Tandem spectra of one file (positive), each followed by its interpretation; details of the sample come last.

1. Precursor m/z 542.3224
104.1066 46 C5H14NO+
184.0729 100 C5H15NO4P+
524.3129 8 C28H47NO6P+ loss of H2O
542.3242 14 C28H49NO7P+ (precursor)
Assignment: Fragments are those of a lysophosphatidylcholine. Mass fits LPC 20:5, C28H48NO7P, as [M+H]+. Elutes at 6.0 min.

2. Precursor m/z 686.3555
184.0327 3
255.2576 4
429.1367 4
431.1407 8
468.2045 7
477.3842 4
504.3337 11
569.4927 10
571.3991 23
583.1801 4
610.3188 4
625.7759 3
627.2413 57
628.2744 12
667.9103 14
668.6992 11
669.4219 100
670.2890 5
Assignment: Unknown. Elutes at 8.2 min.

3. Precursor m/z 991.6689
104.1066 47 C5H14NO+
184.0730 73 C5H15NO4P+
478.3287 17 C24H49NO6P+
496.3392 100 C24H51NO7P+
Assignment: Composition C48H101N2O14P2+; not identified further. Confidence 0.99. Elutes at 7.6 min.

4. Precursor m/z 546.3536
104.1067 47 C5H14NO+
184.0731 100 C5H15NO4P+
258.1100 3
528.3448 12 C28H51NO6P+ loss of H2O
546.3554 21 C28H53NO7P+ (precursor)
Assignment: LPC 20:3, C28H52NO7P, [M+H]+; lysophosphatidylcholine by its class-specific fragments. Double-bond position and branching are not determined. Elutes at 7.2 min.

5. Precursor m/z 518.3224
104.1066 42 C5H14NO+
184.0729 100 C5H15NO4P+
500.3129 10 C26H47NO6P+ loss of H2O
518.3234 19 C26H49NO7P+ (precursor)
Assignment: Level 3: LPC 18:3 | C26H48NO7P | [M+H]+. Double-bond position and branching are not determined. Elutes at 6.0 min.

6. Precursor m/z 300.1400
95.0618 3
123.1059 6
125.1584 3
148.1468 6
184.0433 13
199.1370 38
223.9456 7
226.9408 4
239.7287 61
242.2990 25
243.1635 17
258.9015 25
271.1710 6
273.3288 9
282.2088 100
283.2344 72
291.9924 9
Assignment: Not annotated. Elutes at 4.8 min.

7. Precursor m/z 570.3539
104.1066 46 C5H14NO+
184.0730 100 C5H15NO4P+
552.3439 10 C30H51NO6P+ loss of H2O
570.3549 17 C30H53NO7P+ (precursor)
Assignment: Lipid: LPC 22:5 (C30H52NO7P, [M+H]+). Double-bond position and branching are not determined. Elutes at 6.9 min.

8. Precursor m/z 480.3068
104.1067 15 C5H14NO+
155.0102 5 C3H8O5P+
181.0258 4
184.0731 5 C5H15NO4P+
240.0992 7 C8H19NO5P+
265.2522 3
308.2943 7 C20H38NO+
339.2889 100 C21H39O3+
Assignment: Composition C23H47NO7P+; not identified further. Class: Glycerophospholipids. Confidence 1.00. Elutes at 8.0 min.

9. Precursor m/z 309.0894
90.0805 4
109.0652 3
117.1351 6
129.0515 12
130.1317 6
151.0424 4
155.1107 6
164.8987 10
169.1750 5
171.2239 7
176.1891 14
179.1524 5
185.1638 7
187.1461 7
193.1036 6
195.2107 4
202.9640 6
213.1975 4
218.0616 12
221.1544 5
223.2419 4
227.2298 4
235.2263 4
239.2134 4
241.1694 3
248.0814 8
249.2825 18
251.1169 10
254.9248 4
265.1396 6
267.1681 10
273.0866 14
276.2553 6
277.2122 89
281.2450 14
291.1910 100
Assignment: Unknown. Elutes at 3.2 min.

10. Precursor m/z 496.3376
104.1066 47 C5H14NO+
184.0730 100 C5H15NO4P+
258.1097 3
313.2733 4
478.3289 12 C24H49NO6P+ loss of H2O
496.3394 28 C24H51NO7P+ (precursor)
Assignment: LPC 16:0, C24H50NO7P, [M+H]+; lysophosphatidylcholine by its class-specific fragments. Elutes at 7.5 min.

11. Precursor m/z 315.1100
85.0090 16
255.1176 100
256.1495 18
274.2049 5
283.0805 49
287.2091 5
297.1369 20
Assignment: Not annotated. Elutes at 3.0 min.

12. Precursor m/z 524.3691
104.1066 47 C5H14NO+
184.0728 100 C5H15NO4P+
258.1095 3
341.3044 4
506.3592 14 C26H53NO6P+ loss of H2O
524.3701 29 C26H55NO7P+ (precursor)
Assignment: [M+H]+ of LPC 18:0, C26H54NO7P (rule-based lipid annotation). Elutes at 9.0 min.

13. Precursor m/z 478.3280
124.9998 2 C2H6O4P+
163.0155 5 C5H8O4P+
166.0627 1 C5H13NO3P+
181.0261 2 C5H10O5P+
184.0734 1 C5H15NO4P+
239.2370 1
283.2633 1
419.2560 18 C21H40O6P+ loss of C3H9N
420.2596 4
478.3293 100 C24H49NO6P+ (precursor)
Assignment: Composition C24H49NO6P+; not identified further. Confidence 0.99. Elutes at 7.5 min.

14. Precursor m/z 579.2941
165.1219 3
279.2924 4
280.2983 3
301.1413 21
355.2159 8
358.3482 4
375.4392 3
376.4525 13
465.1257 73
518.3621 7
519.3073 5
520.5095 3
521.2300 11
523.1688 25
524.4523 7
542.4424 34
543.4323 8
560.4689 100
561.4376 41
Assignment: Unassigned. Elutes at 7.3 min.

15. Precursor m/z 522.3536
104.1067 48 C5H14NO+
184.0731 100 C5H15NO4P+
339.2891 3
504.3448 12 C26H51NO6P+ loss of H2O
522.3552 24 C26H53NO7P+ (precursor)
Assignment: Lipid: LPC 18:1 (C26H52NO7P, [M+H]+). The chain is known only by its carbons and double bonds. Elutes at 7.9 min.

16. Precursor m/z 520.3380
104.1066 45 C5H14NO+
184.0730 100 C5H15NO4P+
502.3290 10 C26H49NO6P+ loss of H2O
520.3394 21 C26H51NO7P+ (precursor)
Assignment: Fragments are those of a lysophosphatidylcholine. Mass fits LPC 18:2, C26H50NO7P, as [M+H]+. Double-bond position and branching are not determined. Elutes at 7.1 min.

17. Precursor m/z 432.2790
133.0856 100 C6H13O3+ (*CCOCCOCCO)
177.1118 28 C8H17O4+ (*CCOCCOCCOCCO)
221.1378 4
371.2274 3
415.2528 11 C18H39O10+ loss of NH3
Assignment: [M+NH4]+ of C18H38O10: Nonaethylene glycol, OCCOCCOCCOCCOCCOCCOCCOCCOCCO. Class: Organooxygen compounds. Confidence 0.92. Elutes at 2.5 min.
Structure candidates for C18H38O10 [M+NH4]+, most likely first: Nonaethylene glycol, OCCOCCOCCOCCOCCOCCOCCOCCOCCO (0.92) | other (0.08)

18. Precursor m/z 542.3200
104.1067 41 C5H14NO+
146.9816 4 C2H5NaO4P+
483.2473 100 C23H41NaO7P+ loss of C3H9N
542.3211 26 C26H50NNaO7P+ (precursor)
Assignment: Likely formula C26H50NO7P ([M+Na]+, ion C26H50NNaO7P+). Confidence 0.99. Elutes at 6.7 min.

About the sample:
Organism: Homo sapiens
Instrument: LTQ Velos ETD
This injection: method: LC-MS/MS lipidomics, positive mode; material: blood plasma; clinical group: undiagnosed disease network participant (proband or relative)
Study: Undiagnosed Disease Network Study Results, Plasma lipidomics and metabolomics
